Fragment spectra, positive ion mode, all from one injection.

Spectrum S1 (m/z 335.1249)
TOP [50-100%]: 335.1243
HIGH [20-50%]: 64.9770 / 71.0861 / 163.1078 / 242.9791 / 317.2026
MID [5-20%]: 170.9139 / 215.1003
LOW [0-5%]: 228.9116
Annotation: Unknown.

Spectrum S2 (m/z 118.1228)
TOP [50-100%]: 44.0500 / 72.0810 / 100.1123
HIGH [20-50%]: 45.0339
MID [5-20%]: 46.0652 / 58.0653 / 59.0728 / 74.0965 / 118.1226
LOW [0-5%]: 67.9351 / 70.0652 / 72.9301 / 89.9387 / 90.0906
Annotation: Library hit: N,N-Diethylethanolamine; C6H15NO; [M+H]+; C(O)CN(CC)CC. Compound class: Organic nitrogen compounds / Organonitrogen compounds.
Peak assignments: 118.1226 C6H16NO+ precursor; 100.1123 C6H14N+ (loss of H2O); 74.0965 C4H12N+ (loss of C2H4O); 72.0810 C4H10N+ (loss of C2H6O); 70.0652 C4H8N+ (loss of C2H8O); 58.0653 C3H8N+ (loss of C3H8O); 46.0652 C2H8N+ (loss of C4H8O); 45.0339 C2H5O+ (loss of C4H11N); 44.0500 C2H6N+ (loss of C4H10O)

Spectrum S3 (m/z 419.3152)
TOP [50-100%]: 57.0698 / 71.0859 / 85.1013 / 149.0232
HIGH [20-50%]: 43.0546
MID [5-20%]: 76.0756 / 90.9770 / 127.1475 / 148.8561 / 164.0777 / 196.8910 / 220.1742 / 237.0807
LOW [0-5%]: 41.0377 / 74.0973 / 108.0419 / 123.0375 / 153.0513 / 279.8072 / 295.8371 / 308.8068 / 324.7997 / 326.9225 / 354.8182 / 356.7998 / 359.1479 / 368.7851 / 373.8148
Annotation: Level 2: Bis(3,5,5-trimethylhexyl) phthalate | C26H42O4 | [M+H]+ | CC(CCOC(=O)c1ccccc1C(=O)OCCC(C)CC(C)(C)C)CC(C)(C)C Alternative with the same formula: Diisononyl phthalate (CC(C)CCCCCCOC(=O)c1ccccc1C(=O)OCCCCCCC(C)C).
Peak assignments: 149.0232 C8H5O3+; 127.1475 C9H19+; 85.1013 C6H13+; 71.0859 C5H11+; 57.0698 C4H9+; 43.0546 C3H7+

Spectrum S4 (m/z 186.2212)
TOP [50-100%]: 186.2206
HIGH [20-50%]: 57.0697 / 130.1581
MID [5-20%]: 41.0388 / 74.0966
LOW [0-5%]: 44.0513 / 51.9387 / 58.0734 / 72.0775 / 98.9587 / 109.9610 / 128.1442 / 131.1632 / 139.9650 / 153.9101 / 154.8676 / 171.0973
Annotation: The ion is C12H28N+. Likely class: Organonitrogen compounds.
Peak assignments: 186.2206 C12H28N+ precursor; 130.1581 C8H20N+ (loss of C4H8); 74.0966 C4H12N+ (loss of C8H16); 57.0697 C4H9+ (loss of C8H19N); 41.0388 C3H5+ (loss of C9H23N)

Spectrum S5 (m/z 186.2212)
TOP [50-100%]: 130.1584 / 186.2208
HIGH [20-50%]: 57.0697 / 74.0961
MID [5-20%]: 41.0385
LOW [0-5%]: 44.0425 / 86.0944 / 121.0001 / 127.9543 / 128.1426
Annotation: [M+H]+, C12H27N, CCCCN(CCCC)CCCC, Tributylamine [level 2].
Peak assignments: 186.2208 C12H28N+ precursor; 130.1584 C8H20N+ (loss of C4H8); 128.1426 C8H18N+ (loss of C4H10); 74.0961 C4H12N+ (loss of C8H16); 57.0697 C4H9+ (loss of C8H19N)

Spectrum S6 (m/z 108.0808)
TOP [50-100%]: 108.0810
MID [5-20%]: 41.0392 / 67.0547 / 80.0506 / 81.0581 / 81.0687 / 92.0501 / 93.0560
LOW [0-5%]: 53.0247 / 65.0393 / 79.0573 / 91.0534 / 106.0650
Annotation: The ion is C7H10N+. Likely class: Pyridines and derivatives.
Peak assignments: 108.0810 C7H10N+ precursor; 92.0501 C6H6N+ (loss of CH4); 91.0534 C7H7+ (loss of NH3); 81.0687 C6H9+ (loss of HCN); 67.0547 C5H7+ (loss of C2H3N); 65.0393 C5H5+ (loss of C2H5N); 41.0392 C3H5+ (loss of C4H5N)

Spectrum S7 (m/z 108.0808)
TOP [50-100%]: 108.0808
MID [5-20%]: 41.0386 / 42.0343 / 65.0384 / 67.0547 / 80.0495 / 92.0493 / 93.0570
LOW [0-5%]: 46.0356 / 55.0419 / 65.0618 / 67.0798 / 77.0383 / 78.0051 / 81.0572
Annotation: Tentative: 2,6-Dimethylpyridine (C7H9N, [M+H]+), Cc1cccc(C)n1, or a close isomer. (Organoheterocyclic compounds > Pyridines and derivatives).
Peak assignments: 108.0808 C7H10N+ precursor; 93.0570 C6H7N+•; 92.0493 C6H6N+ (loss of CH4); 80.0495 C5H6N+ (loss of C2H4); 67.0547 C5H7+ (loss of C2H3N); 65.0384 C5H5+ (loss of C2H5N); 42.0343 C2H4N+ (loss of C5H6); 41.0386 C3H5+ (loss of C4H5N)

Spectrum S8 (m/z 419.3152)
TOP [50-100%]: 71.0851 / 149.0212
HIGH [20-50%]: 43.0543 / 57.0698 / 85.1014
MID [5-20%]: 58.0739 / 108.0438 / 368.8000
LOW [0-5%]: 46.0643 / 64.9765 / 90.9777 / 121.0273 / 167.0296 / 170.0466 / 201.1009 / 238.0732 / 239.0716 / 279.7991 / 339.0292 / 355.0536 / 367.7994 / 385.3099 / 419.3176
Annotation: Level 2: Bis(3,5,5-trimethylhexyl) phthalate | C26H42O4 | [M+H]+ | CC(CCOC(=O)c1ccccc1C(=O)OCCC(C)CC(C)(C)C)CC(C)(C)C The isomer Maxacalcitol (C=C1C(=CC=C2CCCC3(C)C2CCC3C(C)OCCC(C)(C)O)CC(O)CC1O) fits about as well.
Peak assignments: 419.3176 C26H43O4+ precursor; 85.1014 C6H13+; 71.0851 C5H11+; 57.0698 C4H9+; 43.0543 C3H7+

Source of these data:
Sample origin: Homo sapiens
Acquired on: 6545 Q-TOF LC/MS
Study: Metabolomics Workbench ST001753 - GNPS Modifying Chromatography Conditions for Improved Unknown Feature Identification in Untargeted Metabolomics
